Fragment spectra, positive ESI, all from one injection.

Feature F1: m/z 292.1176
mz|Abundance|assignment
125.0239|38.23|C6H5O3+
177.0553|26.76|C10H9O3+
186.0556|23.71|C11H8NO2+
204.0662|100.00|C11H10NO3+ loss of C4H8O2
214.0870|20.78|C13H12NO2+ loss of C2H6O3
232.0975|32.71|C13H14NO3+ loss of C2H4O2
246.1120|37.21|
256.0974|55.71|C15H14NO3+ loss of 2 H2O
274.1080|62.11|C15H16NO4+ loss of H2O
292.1199|37.87|C15H18NO5+ (precursor)
ID: Ion formula C15H18NO5+; adduct and structure open. (p = 1.00). Retention 540 s.

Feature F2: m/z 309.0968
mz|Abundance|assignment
69.0343|3.64|
97.0294|4.78|C5H5O2+
115.0395|4.14|C5H7O3+
145.0290|9.83|C9H5O2+
166.0856|3.02|
177.0553|100.00|C10H9O3+
178.0590|3.80|
194.0811|3.59|
263.1393|5.33|
ID: Ion formula C15H17O7+; adduct and structure open. (p = 0.95). Retention 548 s.

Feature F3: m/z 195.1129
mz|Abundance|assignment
70.0659|12.06|C4H8N+
98.0607|1.99|
135.0920|61.82|C8H11N2+ loss of C2H4O2
149.1078|3.36|C9H13N2+ loss of CH2O2
153.1027|3.20|C8H13N2O+ loss of C2H2O
177.0549|4.99|
177.1029|10.98|C10H13N2O+ loss of H2O
178.0869|3.30|C10H12NO2+ loss of NH3
195.1132|100.00|C10H15N2O2+ (precursor)
ID: Ion formula C10H15N2O2+; adduct and structure open. (p = 1.00). Retention 539 s.

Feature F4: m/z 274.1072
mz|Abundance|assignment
81.0345|11.08|C5H5O+
108.0449|39.62|C6H6NO+
126.0554|21.75|C6H8NO2+
158.0605|13.92|C10H8NO+
214.0868|34.86|C13H12NO2+ loss of C2H4O2
228.1022|30.64|C14H14NO2+ loss of CH2O2
256.0670|23.51|
256.0973|34.35|C15H14NO3+ loss of H2O
257.1374|32.32|
274.1078|100.00|C15H16NO4+ (precursor)
ID: Ion formula C15H16NO4+; adduct and structure open. (p = 1.00). Retention 548 s.

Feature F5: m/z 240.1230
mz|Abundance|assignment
105.0705|2.77|C8H9+
126.0555|11.05|C6H8NO2+
136.1126|3.04|C9H14N+
152.0708|3.54|C8H10NO2+ loss of C4H8O2
164.0712|4.00|C9H10NO2+ loss of C3H8O2
182.1184|7.48|C10H16NO2+ loss of C2H2O2
194.1180|15.92|C11H16NO2+ loss of CH2O2
199.1092|2.36|
222.1133|4.55|C12H16NO3+ loss of H2O
240.1237|100.00|C12H18NO4+ (precursor)
ID: Ion formula C12H18NO4+; adduct and structure open. (p = 1.00). Retention 538 s.

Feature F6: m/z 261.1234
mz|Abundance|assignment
70.0659|17.82|C4H8N+
86.0972|25.85|C5H12N+
120.0816|11.15|C8H10N+
136.0764|16.04|C8H10NO+
137.0237|12.12|C7H5O3+
171.0925|14.90|C11H11N2+ loss of C3H6O3
199.0871|14.22|C12H11N2O+ loss of C2H6O2
216.1027|100.00|C13H14NO2+ loss of CH3NO
219.0653|14.56|
261.1256|48.56|C14H17N2O3+ (precursor)
ID: Ion formula C14H17N2O3+; adduct and structure open. (p = 1.00). Retention 544 s.

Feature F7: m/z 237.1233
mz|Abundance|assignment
70.0660|10.53|C4H8N+
120.0813|18.75|C8H10N+
159.0925|28.42|C10H11N2+ loss of C2H6O3
163.0757|16.69|C10H11O2+ loss of C2H6N2O
177.1030|72.61|C10H13N2O+ loss of C2H4O2
191.0677|17.91|
192.1019|16.94|C11H14NO2+ loss of CH3NO
219.0656|28.54|
219.1136|12.04|C12H15N2O2+ loss of H2O
237.1250|100.00|C12H17N2O3+ (precursor)
ID: Ion formula C12H17N2O3+; adduct and structure open. (p = 1.00). Retention 536 s.

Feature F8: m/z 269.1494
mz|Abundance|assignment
86.0972|100.00|C5H12N+
110.0606|54.12|C6H8NO+
125.0967|34.04|C8H13O+
185.1293|50.89|C9H17N2O2+ loss of C4H4O2
191.1547|26.66|C12H19N2+ loss of CH2O4
206.1186|36.07|C12H16NO2+ loss of CH5NO2
223.1442|24.91|C12H19N2O2+ loss of CH2O2
224.1292|54.53|C12H18NO3+ loss of CH3NO
233.1659|36.82|
251.1758|66.82|
ID: Ion formula C13H21N2O4+; adduct and structure open. Likely class: Carboxylic acids and derivatives. May be an in-source fragment. (p = 0.98). Retention 545 s.

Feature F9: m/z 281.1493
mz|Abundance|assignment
175.1237|13.56|C11H15N2+
191.1185|25.20|C11H15N2O+ loss of C3H6O3
203.1186|7.44|C12H15N2O+ loss of C2H6O3
219.1137|4.81|C12H15N2O2+ loss of C2H6O2
221.1293|37.04|C12H17N2O2+ loss of C2H4O2
235.1450|9.92|C13H19N2O2+ loss of CH2O2
245.1294|9.88|C14H17N2O2+ loss of 2 H2O
263.1398|15.23|C14H19N2O3+ loss of H2O
264.1229|7.46|
281.1515|100.00|C14H21N2O4+ (precursor)
ID: Ion formula C14H21N2O4+; adduct and structure open. (p = 0.99). Retention 544 s.

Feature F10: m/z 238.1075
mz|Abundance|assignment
120.0816|19.74|C8H10N+
125.0240|20.23|C6H5O3+
126.0555|25.54|C6H8NO2+
142.0503|18.84|C6H8NO3+ loss of C6H8O
192.0668|22.31|C10H10NO3+ loss of C2H6O
192.1031|48.34|C11H14NO2+ loss of CH2O2
210.1122|22.69|
220.0974|30.18|C12H14NO3+ loss of H2O
220.1334|27.76|
238.1079|100.00|C12H16NO4+ (precursor)
ID: Ion formula C12H16NO4+; adduct and structure open. (p = 0.98). Retention 539 s.
Candidates for C12H15NO4 [M+H]+, with the chance of each: CC(=O)C1=C(C)NC(C)=C(C(C)=O)C1C(=O)O 0.13; something else 0.87

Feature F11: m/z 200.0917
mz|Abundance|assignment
116.0711|3.06|
126.0919|5.25|C7H12NO+ loss of C2H2O3
128.9513|4.48|
130.0503|3.51|
154.0866|100.00|C8H12NO2+ loss of CH2O2
182.0820|3.29|
182.1184|3.54|
200.0924|30.30|C9H14NO4+ (precursor)
ID: Ion formula C9H14NO4+; adduct and structure open. Likely class: Carboxylic acids and derivatives. (p = 0.99). Retention 548 s.

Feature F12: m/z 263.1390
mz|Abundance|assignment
70.0660|100.00|C4H8N+
121.0292|7.03|C7H5O2+
123.0443|5.73|C7H7O2+
203.0704|5.01|C12H11O3+ loss of C2H8N2
216.1026|4.92|C13H14NO2+ loss of CH5NO
217.1064|40.89|
245.0791|5.15|
246.0404|35.72|
246.1141|5.22|C14H16NO3+ loss of NH3
263.1401|24.49|C14H19N2O3+ (precursor)
ID: Ion C14H19N2O3+, likely [M+H]+ of C14H18N2O3; structure open. (p = 0.96). Retention 544 s.
Candidates for C14H18N2O3 [M+H]+, with the chance of each: Prolylyphenylalanine, O=C(O)C(Cc1ccccc1)NC(=O)C1CCCN1 0.21; something else 0.79

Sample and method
Source given for the study: cereal vinegar sediment (food)
Mass spectrometer: Q Exactive HF-X
Material: cereal vinegar sediment
Method: positive mode, HSS T3, Q Exactive HF-X
Extract: 80% methanol
Data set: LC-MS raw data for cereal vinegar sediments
